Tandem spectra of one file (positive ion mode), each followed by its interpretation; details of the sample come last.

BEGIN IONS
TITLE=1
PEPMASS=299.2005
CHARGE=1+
67.054 12 C5H7+
81.070 11 C6H9+
91.054 11 C7H7+
105.070 10 C8H9+
117.070 11 C9H9+
129.070 13 C10H9+
131.086 12 C10H11+
143.086 10 C11H11+
155.086 13 C12H11+
169.101 16 C13H13+
183.117 12 C14H15+
215.143 11 C15H19O+
281.190 20 C20H25O+
299.201 100 C20H27O2+ precursor
END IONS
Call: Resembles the [M+H-H2O]+ spectrum of prostaglandin J2 (CCCCCC(O)C=CC1=C(C=CCCCCC(=O)O)CCC1=O, m/z 317.2111); the precursor differs by -H2O. Ion formula C20H27O2+. The scaffold is a hypothesis. RT 2.8 min.

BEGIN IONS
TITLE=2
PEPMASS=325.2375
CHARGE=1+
55.055 12 C4H7+
62.060 25
67.054 12 C5H7+
69.070 7 C5H9+
71.086 13 C5H11+
79.054 7 C6H7+
81.070 13 C6H9+
93.070 6 C7H9+
95.086 10 C7H11+
97.101 9 C7H13+
125.096 7 C8H13O+
275.201 7 C18H27O2+
293.212 100 C18H29O3+
307.227 11 C19H31O3+
END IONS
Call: Ion formula C19H33O4+; adduct and structure open. RT 3.1 min.

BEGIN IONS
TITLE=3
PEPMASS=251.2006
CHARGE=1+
67.054 85 C5H7+
69.070 16 C5H9+
71.086 94 C5H11+
79.054 23 C6H7+
81.070 77 C6H9+
93.070 39 C7H9+
95.086 56 C7H11+
99.081 50 C6H11O+
107.086 27 C8H11+
109.101 22 C8H13+
121.101 21 C9H13+
135.117 61 C10H15+
137.096 17 C9H13O+
251.201 100 C16H27O2+ precursor
END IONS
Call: Ion formula C16H27O2+; adduct and structure open. RT 3.0 min.

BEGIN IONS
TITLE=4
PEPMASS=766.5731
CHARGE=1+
60.081 7 C3H10N+
67.054 4
69.070 2
71.073 5
81.070 3
86.097 36 C5H12N+
91.054 3
93.070 2
95.085 3
98.984 4 H4O4P+
104.107 3
125.000 21 C2H6O4P+
146.982 3
184.074 100 C5H15NO4P+
END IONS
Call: Ion formula C44H81NO7P+; adduct and structure open. RT 5.1 min.

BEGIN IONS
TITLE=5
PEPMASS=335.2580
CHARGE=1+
55.055 7 C4H7+
67.054 8 C5H7+
69.070 6 C5H9+
81.070 11 C6H9+
93.070 7 C7H9+
95.086 14 C7H11+
105.070 5 C8H9+
109.065 10 C7H9O+
109.101 5 C8H13+
123.081 36 C8H11O+
135.081 5 C9H11O+
179.143 44 C12H19O+
303.231 5 C20H31O2+
335.258 100 C21H35O3+ precursor
END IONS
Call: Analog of FA 18:3 methyl ester; mass difference +42.0106, +C2H2O. That gives C21H34O3 ([M+H]+). The scaffold is a hypothesis. RT 3.2 min.

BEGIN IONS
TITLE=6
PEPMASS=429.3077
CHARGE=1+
69.070 3
70.065 8 C4H8N+
72.081 4 C4H10N+
86.096 100 C5H12N+
132.102 6
157.134 5 C8H17N2O+
185.129 4 C9H17N2O2+
199.181 29 C11H23N2O+
203.139 14 C9H19N2O3+
227.176 19 C12H23N2O2+
245.186 4
298.213 7 C15H28N3O3+
END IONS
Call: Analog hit: isoleucylisoleucyllysine | CCC(C)C(N)C(=O)NC(C(=O)NC(CCCCN)C(=O)O)C(C)CC | [M+H]+ | delta +56.0262 | +C3H4O. Formula C21H40N4O5, [M+H]+. The scaffold is a hypothesis. RT 2.5 min.

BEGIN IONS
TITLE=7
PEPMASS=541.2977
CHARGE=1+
70.065 100 C4H8N+
84.081 23 C5H10N+
110.072 6 C5H8N3+
129.102 17 C6H13N2O+
130.087 10 C6H12NO2+
141.103 16 C7H13N2O+
147.113 15 C6H15N2O2+
159.028 5 C6H7O5+
169.098 7 C8H13N2O2+
199.109 9 C9H15N2O3+
218.150 10 C9H20N3O3+
227.103 6 C10H15N2O4+
315.203 24 C14H27N4O4+
541.300 39 C24H41N6O8+ precursor
END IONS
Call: Ion C24H41N6O8+, likely [M+H]+ of C24H40N6O8; structure open. Likely class: Polypeptides. RT 0.5 min.
Structure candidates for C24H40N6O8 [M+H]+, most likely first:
- CC(NC(=O)C1CCCN1C(=O)C(CCC(=O)O)NC(=O)C1CCCN1)C(=O)NC(CCCCN)C(=O)O (in silico), p=0.22
- none of these, p=0.78

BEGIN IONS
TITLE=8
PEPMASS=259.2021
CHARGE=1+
69.070 4 C5H9+
70.065 3
81.070 2
86.097 100 C5H12N+
130.065 4 C9H8N+
146.060 3
146.118 31 C7H16NO2+
188.071 3
199.180 3
259.202 10 C13H27N2O3+ precursor
END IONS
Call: Ion C13H27N2O3+, likely [M+H]+ of C13H26N2O3; structure open. Likely class: Carboxylic acids and derivatives. RT 2.5 min.

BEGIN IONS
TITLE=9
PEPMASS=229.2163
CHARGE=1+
55.055 40 C4H7+
57.070 100 C4H9+
67.054 72 C5H7+
69.070 42 C5H9+
71.086 47 C5H11+
81.070 54 C6H9+
83.086 28 C6H11+
85.101 24 C6H13+
89.060 35
91.054 25
95.086 40 C7H11+
103.076 32 C5H11O2+
109.101 54 C8H13+
229.217 41 C14H29O2+ precursor
END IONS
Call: C14H29O2+ fits the precursor and fragments; [M+H]+ of C14H28O2. Structure not assigned. RT 0.1 min.

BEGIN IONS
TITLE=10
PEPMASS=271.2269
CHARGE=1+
55.055 62 C4H7+
57.070 30 C4H9+
67.054 54 C5H7+
69.070 97 C5H9+
81.070 100 C6H9+
83.086 56 C6H11+
93.070 34 C7H9+
95.086 89 C7H11+
97.101 60 C7H13+
109.101 47 C8H13+
111.117 29 C8H15+
133.101 36 C10H13+
217.195 73 C16H25+
235.206 60 C16H27O+
END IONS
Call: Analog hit: 12-Hydroxy lauric acid | O=C(O)CCCCCCCCCCCO | [M+H]+ | delta +54.0470 | +C4H6. That gives C16H30O3 ([M+H]+). The scaffold is a hypothesis. RT 3.0 min.

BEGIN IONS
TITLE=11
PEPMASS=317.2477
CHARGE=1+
67.054 37 C5H7+
79.054 21 C6H7+
81.070 42 C6H9+
91.054 34 C7H7+
93.070 27 C7H9+
95.086 27 C7H11+
105.070 36 C8H9+
107.085 19 C8H11+
119.085 34 C9H11+
121.101 18 C9H13+
131.086 20 C10H11+
133.101 18 C10H13+
147.117 18 C11H15+
317.247 100 C21H33O2+ precursor
END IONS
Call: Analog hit: 2-Androstenone | CC12CCC3C(CCC4CC=CCC43C)C1CCC2=O | [M+H]+ | delta +44.0262 | +C2H4O. Formula C21H32O2, [M+H]+. The link is tentative. RT 3.4 min.

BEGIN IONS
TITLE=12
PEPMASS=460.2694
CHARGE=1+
69.034 5 C4H5O+
91.054 4
107.086 14 C8H11+
119.086 100 C9H11+
135.081 20 C9H11O+
281.139 4
415.212 8 C24H31O6+
END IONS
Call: The ion is best explained as C26H38NO6+. RT 2.9 min.

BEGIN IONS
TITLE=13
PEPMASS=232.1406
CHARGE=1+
60.056 3
60.081 8 C3H10N+
70.065 15 C4H8N+
72.081 7 C4H10N+
84.081 6 C5H10N+
85.029 100 C4H5O2+
100.051 4
116.071 7 C5H10NO2+
158.093 5 C6H12N3O2+
173.083 8
173.095 3
175.122 4
215.117 3
232.143 6 C8H18N5O3+ precursor
END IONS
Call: Ion C8H18N5O3+, likely [M+H]+ of C8H17N5O3; structure open. RT 0.4 min.
Structure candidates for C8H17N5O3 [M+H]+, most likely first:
- Gly-Arg, N=C(N)NCCCC(NC(=O)CN)C(=O)O, p=0.47
- Arginylglycine, N=C(N)NCCCC(N)C(=O)NCC(=O)O, p=0.04
- none of these, p=0.49

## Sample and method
Source: Mus musculus
Mass spectrometer: Q Exactive
Study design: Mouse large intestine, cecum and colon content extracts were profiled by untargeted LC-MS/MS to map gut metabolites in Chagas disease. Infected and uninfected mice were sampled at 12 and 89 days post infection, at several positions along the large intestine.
Health: healthy
Setting: 7.5 cm from anus
Material: large intestine tissue
Treatment: uninfected control
Method: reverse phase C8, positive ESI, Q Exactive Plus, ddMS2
Time: 12 days post infection
Project: Mice GIMap Large-Intestine Positive
